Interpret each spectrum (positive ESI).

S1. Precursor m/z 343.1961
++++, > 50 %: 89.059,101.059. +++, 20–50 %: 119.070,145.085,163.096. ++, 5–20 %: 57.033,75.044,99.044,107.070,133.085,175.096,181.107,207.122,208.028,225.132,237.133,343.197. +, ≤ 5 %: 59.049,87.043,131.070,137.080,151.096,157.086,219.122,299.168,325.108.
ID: C14H31O9+; most likely C14H30O9 as [M+H]+. No structure assigned. Eluted at 129 s.
Peak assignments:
57.033 C3H5O+
75.044 C3H7O2+
87.043 C4H7O2+
89.059 C4H9O2+
99.044 C5H7O2+
101.059 C5H9O2+
107.070 C4H11O3+
119.070 C5H11O3+
131.070 C6H11O3+
137.080 C5H13O4+
145.085 C7H13O3+ (C7H18O6 lost)
151.096 C6H15O4+ (C8H16O5 lost)
163.096 C7H15O4+ (C7H16O5 lost)
175.096 C8H15O4+ (C6H16O5 lost)
181.107 C7H17O5+ (C7H14O4 lost)
207.122 C9H19O5+ (C5H12O4 lost)
225.132 C9H21O6+ (C5H10O3 lost)
237.133 C10H21O6+ (C4H10O3 lost)
343.197 precursor

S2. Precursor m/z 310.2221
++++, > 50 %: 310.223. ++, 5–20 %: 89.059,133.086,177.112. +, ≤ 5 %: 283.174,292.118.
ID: Composition C14H32NO6+; not identified further. Eluted at 196 s.
Peak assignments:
89.059 C4H9O2+
177.112 C8H17O4+ (C6H15NO2 lost)
310.223 precursor

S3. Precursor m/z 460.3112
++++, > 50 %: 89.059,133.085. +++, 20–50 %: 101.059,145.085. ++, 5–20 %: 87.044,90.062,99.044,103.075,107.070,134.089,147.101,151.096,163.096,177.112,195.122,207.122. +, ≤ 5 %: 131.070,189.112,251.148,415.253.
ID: C20H46NO10+; most likely C20H42O10 as [M+NH4]+. No structure assigned. Eluted at 201 s.
Structure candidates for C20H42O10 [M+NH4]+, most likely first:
CC(O)COC(C)COCCOCCOCCOCCOCCOCCOCCO (in silico), p=9%
CC(CO)OCC(C)OCCOCCOCCOCCOCCOCCOCCO (in silico), p=6%
none of these, p=85%
Peak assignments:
87.044 C4H7O2+
89.059 C4H9O2+
99.044 C5H7O2+
101.059 C5H9O2+
103.075 C5H11O2+
107.070 C4H11O3+
145.085 C7H13O3+
147.101 C7H15O3+
151.096 C6H15O4+
163.096 C7H15O4+
177.112 C8H17O4+
189.112 C9H17O4+
195.122 C8H19O5+
207.122 C9H19O5+
251.148 C11H23O6+
415.253 C18H39O10+ (C2H7N lost)

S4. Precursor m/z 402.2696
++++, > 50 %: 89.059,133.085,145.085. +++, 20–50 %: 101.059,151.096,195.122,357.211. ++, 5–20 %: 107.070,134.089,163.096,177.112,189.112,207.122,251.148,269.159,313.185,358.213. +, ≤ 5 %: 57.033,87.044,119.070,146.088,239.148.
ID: C17H40NO9+; most likely C17H36O9 as [M+NH4]+. No structure assigned. Eluted at 162 s.
Peak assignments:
57.033 C3H5O+
87.044 C4H7O2+
89.059 C4H9O2+
101.059 C5H9O2+
107.070 C4H11O3+
145.085 C7H13O3+
151.096 C6H15O4+
163.096 C7H15O4+
177.112 C8H17O4+
189.112 C9H17O4+
195.122 C8H19O5+
207.122 C9H19O5+ (C8H21NO4 lost)
239.148 C10H23O6+ (C7H17NO3 lost)
269.159 C11H25O7+ (C6H15NO2 lost)
313.185 C13H29O8+ (C4H11NO lost)
357.211 C15H33O9+ (C2H7N lost)

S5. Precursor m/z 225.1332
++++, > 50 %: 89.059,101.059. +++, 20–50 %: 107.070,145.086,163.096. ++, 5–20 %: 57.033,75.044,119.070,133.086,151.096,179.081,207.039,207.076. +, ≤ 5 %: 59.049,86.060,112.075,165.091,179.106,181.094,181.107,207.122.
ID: Composition C9H21O6+; not identified further. Eluted at 67 s.
Peak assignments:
57.033 C3H5O+ (C6H16O5 lost)
59.049 C3H7O+ (C6H14O5 lost)
75.044 C3H7O2+ (C6H14O4 lost)
89.059 C4H9O2+ (C5H12O4 lost)
101.059 C5H9O2+ (C4H12O4 lost)
107.070 C4H11O3+ (C5H10O3 lost)
119.070 C5H11O3+ (C4H10O3 lost)
145.086 C7H13O3+ (C2H8O3 lost)
151.096 C6H15O4+ (C3H6O2 lost)
163.096 C7H15O4+ (C2H6O2 lost)

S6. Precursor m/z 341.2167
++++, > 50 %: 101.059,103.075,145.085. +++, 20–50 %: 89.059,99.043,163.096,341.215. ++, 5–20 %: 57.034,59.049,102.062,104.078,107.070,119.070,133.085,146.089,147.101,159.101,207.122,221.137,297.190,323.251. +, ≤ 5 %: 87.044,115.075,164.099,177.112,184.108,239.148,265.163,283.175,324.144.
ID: C15H33O8+; most likely C15H32O8 as [M+H]+. No structure assigned. Eluted at 198 s.
Peak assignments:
57.034 C3H5O+
59.049 C3H7O+
87.044 C4H7O2+
89.059 C4H9O2+
99.043 C5H7O2+
101.059 C5H9O2+
103.075 C5H11O2+
107.070 C4H11O3+
115.075 C6H11O2+
119.070 C5H11O3+
145.085 C7H13O3+ (C8H20O5 lost)
147.101 C7H15O3+ (C8H18O5 lost)
159.101 C8H15O3+ (C7H18O5 lost)
163.096 C7H15O4+ (C8H18O4 lost)
207.122 C9H19O5+ (C6H14O3 lost)
221.137 C10H21O5+ (C5H12O3 lost)
297.190 C13H29O7+ (C2H4O lost)
341.215 precursor

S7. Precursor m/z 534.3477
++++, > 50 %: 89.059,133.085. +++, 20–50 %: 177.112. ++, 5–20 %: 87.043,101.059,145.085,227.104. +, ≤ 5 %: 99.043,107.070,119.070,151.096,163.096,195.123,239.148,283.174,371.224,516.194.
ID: C23H52NO12+; most likely C23H48O12 as [M+NH4]+. No structure assigned. Eluted at 206 s.
Structure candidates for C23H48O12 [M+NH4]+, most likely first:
COCCOCCOCCOCCOCCOCCOCCOCCOCCOCCOCCO, p=17%
CC(O)COCCOCCOCCOCCOCCOCCOCCOCCOCCOCCO, p=8%
none of these, p=75%
Peak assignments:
87.043 C4H7O2+
89.059 C4H9O2+
99.043 C5H7O2+
101.059 C5H9O2+
107.070 C4H11O3+
145.085 C7H13O3+
151.096 C6H15O4+
177.112 C8H17O4+
195.123 C8H19O5+
239.148 C10H23O6+

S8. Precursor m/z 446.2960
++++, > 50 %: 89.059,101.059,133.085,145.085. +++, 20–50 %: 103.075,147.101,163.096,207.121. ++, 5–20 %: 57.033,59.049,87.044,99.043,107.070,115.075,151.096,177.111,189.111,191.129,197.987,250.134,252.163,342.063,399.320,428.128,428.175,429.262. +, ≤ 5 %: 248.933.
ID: C19H44NO10+; most likely C19H40O10 as [M+NH4]+. No structure assigned. Class: Organooxygen compounds. Eluted at 223 s.
Structure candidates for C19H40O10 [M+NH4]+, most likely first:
nonaethylene glycol monomethyl ether, COCCOCCOCCOCCOCCOCCOCCOCCOCCO, p=24%
CC(O)COCCOCCOCCOCCOCCOCCOCCOCCO, p=6%
none of these, p=70%
Peak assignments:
57.033 C3H5O+
59.049 C3H7O+
87.044 C4H7O2+
89.059 C4H9O2+
99.043 C5H7O2+
101.059 C5H9O2+
103.075 C5H11O2+
107.070 C4H11O3+
115.075 C6H11O2+
145.085 C7H13O3+
147.101 C7H15O3+
151.096 C6H15O4+
163.096 C7H15O4+
177.111 C8H17O4+
189.111 C9H17O4+
207.121 C9H19O5+

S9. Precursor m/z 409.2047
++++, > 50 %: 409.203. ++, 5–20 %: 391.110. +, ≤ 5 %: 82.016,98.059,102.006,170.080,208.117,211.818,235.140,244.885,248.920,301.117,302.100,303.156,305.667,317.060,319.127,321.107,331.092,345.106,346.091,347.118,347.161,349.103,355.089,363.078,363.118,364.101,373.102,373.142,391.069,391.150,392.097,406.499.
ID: Not annotated. Eluted at 73 s.

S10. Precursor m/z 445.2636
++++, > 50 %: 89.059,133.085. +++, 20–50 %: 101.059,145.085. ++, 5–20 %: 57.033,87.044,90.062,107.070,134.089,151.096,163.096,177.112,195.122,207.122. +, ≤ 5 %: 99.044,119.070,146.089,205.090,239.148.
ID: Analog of undecaethylene glycol (OCCOCCOCCOCCOCCOCCOCCOCCOCCOCCOCCO); mass difference -58.0419, -C3H6O. Ion C19H41O11+, neutral C19H40O11. The formula is firmer than the structure. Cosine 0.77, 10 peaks. Eluted at 192 s.
Peak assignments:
87.044 C4H7O2+
89.059 C4H9O2+
107.070 C4H11O3+
119.070 C5H11O3+
163.096 C7H15O4+
177.112 C8H17O4+
207.122 C9H19O5+
239.148 C10H23O6+

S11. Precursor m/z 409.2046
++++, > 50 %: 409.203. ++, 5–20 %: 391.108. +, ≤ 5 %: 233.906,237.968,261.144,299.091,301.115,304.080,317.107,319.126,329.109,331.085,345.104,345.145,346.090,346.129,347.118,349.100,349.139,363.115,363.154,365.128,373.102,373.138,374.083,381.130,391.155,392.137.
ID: Unknown. Eluted at 109 s.

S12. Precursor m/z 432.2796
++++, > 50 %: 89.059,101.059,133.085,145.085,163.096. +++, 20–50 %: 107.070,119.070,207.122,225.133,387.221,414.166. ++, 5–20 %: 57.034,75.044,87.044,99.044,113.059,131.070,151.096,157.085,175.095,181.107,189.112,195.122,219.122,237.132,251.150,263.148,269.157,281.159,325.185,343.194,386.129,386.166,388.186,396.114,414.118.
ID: C18H42NO10+; most likely C18H38O10 as [M+NH4]+. No structure assigned. Eluted at 150 s.
Structure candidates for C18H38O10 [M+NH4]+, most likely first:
Nonaethylene glycol, OCCOCCOCCOCCOCCOCCOCCOCCOCCO, p=30%
none of these, p=70%
Peak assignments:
57.034 C3H5O+
75.044 C3H7O2+
87.044 C4H7O2+
89.059 C4H9O2+
99.044 C5H7O2+
101.059 C5H9O2+
107.070 C4H11O3+
113.059 C6H9O2+
119.070 C5H11O3+
131.070 C6H11O3+
145.085 C7H13O3+
151.096 C6H15O4+
157.085 C8H13O3+
163.096 C7H15O4+
175.095 C8H15O4+
189.112 C9H17O4+
195.122 C8H19O5+
207.122 C9H19O5+
219.122 C10H19O5+
225.133 C9H21O6+
237.132 C10H21O6+ (C8H21NO4 lost)
343.194 C14H31O9+ (C4H11NO lost)
387.221 C16H35O10+ (C2H7N lost)

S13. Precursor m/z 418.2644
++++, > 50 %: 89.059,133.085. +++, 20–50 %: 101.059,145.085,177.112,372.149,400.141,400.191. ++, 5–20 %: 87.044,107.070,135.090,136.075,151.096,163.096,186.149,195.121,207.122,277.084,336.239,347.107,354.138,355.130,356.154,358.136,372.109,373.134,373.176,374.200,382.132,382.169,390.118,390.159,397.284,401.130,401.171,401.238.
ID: Composition C17H40NO10+; not identified further. This ion alone may not settle the call. Eluted at 184 s.
Peak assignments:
87.044 C4H7O2+
89.059 C4H9O2+
101.059 C5H9O2+
107.070 C4H11O3+
145.085 C7H13O3+
151.096 C6H15O4+
163.096 C7H15O4+
177.112 C8H17O4+
186.149 C10H20NO2+
195.121 C8H19O5+
207.122 C9H19O5+
374.200 C14H32NO10+ (C3H8 lost)

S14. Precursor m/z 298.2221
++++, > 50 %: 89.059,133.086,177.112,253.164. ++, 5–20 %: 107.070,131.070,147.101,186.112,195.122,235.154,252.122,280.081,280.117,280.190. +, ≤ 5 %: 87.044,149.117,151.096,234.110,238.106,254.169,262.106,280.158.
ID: C13H32NO6+; most likely C13H28O6 as [M+NH4]+. No structure assigned. Class: Organooxygen compounds. Eluted at 165 s.
Peak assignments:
89.059 C4H9O2+
107.070 C4H11O3+ (C9H21NO3 lost)
131.070 C6H11O3+ (C7H21NO3 lost)
147.101 C7H15O3+ (C6H17NO3 lost)
151.096 C6H15O4+ (C7H17NO2 lost)
195.122 C8H19O5+ (C5H13NO lost)
235.154 C11H23O5+ (C2H9NO lost)
253.164 C11H25O6+ (C2H7N lost)

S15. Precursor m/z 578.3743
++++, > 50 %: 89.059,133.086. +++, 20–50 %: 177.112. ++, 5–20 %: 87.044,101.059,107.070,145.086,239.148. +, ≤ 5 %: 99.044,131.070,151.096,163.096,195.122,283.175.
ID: C25H56NO13+; most likely C25H52O13 as [M+NH4]+. No structure assigned. Eluted at 218 s.
Structure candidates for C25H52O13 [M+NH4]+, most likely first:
COCCOCCOCCOCCOCCOCCOCCOCCOCCOCCOCCOCCO, p=19%
CC(O)COCCOCCOCCOCCOCCOCCOCCOCCOCCOCCOCCO, p=11%
none of these, p=70%
Peak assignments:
87.044 C4H7O2+
89.059 C4H9O2+
101.059 C5H9O2+
107.070 C4H11O3+
131.070 C6H11O3+
145.086 C7H13O3+
177.112 C8H17O4+
239.148 C10H23O6+

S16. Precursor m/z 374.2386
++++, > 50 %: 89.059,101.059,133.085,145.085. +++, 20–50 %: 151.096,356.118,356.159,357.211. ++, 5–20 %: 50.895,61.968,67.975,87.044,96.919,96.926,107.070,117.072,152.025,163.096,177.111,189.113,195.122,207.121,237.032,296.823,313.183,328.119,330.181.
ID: C15H36NO9+; most likely C15H32O9 as [M+NH4]+. No structure assigned. Eluted at 163 s.
Structure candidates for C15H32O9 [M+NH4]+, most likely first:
1,3-bis[2-[2-(2-hydroxyethoxy)ethoxy]ethoxy]propan-2-ol, OCCOCCOCCOCC(O)COCCOCCOCCO, p=15%
OCCOCCOCCOCCOCC(O)COCCOCCO (in silico), p=9%
OCCOCCOCCOCCOCCOCCOCC(O)CO, p=4%
none of these, p=72%
Peak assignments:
87.044 C4H7O2+
89.059 C4H9O2+
101.059 C5H9O2+
107.070 C4H11O3+
145.085 C7H13O3+
151.096 C6H15O4+
163.096 C7H15O4+
177.111 C8H17O4+ (C7H19NO5 lost)
195.122 C8H19O5+ (C7H17NO4 lost)
357.211 C15H33O9+ (NH3 lost)

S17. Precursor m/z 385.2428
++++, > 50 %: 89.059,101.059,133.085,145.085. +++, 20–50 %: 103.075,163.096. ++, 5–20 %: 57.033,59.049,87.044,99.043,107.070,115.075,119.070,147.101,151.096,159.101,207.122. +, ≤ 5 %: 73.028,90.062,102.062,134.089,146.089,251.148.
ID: C17H37O9+; most likely C17H36O9 as [M+H]+. No structure assigned. Eluted at 211 s.
Peak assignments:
57.033 C3H5O+
59.049 C3H7O+
87.044 C4H7O2+
89.059 C4H9O2+
99.043 C5H7O2+
101.059 C5H9O2+
103.075 C5H11O2+
107.070 C4H11O3+
115.075 C6H11O2+
119.070 C5H11O3+
145.085 C7H13O3+
147.101 C7H15O3+
151.096 C6H15O4+
159.101 C8H15O3+
163.096 C7H15O4+
207.122 C9H19O5+ (C8H18O4 lost)

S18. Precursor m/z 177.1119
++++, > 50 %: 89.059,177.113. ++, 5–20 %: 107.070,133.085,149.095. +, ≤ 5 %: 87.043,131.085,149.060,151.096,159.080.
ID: Composition C8H17O4+; not identified further. Eluted at 158 s.
Peak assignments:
89.059 C4H9O2+ (C4H8O2 lost)
107.070 C4H11O3+ (C4H6O lost)
177.113 precursor

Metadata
Source given for the study: environmental samples
Instrument: LTQ Orbitrap Elite
Study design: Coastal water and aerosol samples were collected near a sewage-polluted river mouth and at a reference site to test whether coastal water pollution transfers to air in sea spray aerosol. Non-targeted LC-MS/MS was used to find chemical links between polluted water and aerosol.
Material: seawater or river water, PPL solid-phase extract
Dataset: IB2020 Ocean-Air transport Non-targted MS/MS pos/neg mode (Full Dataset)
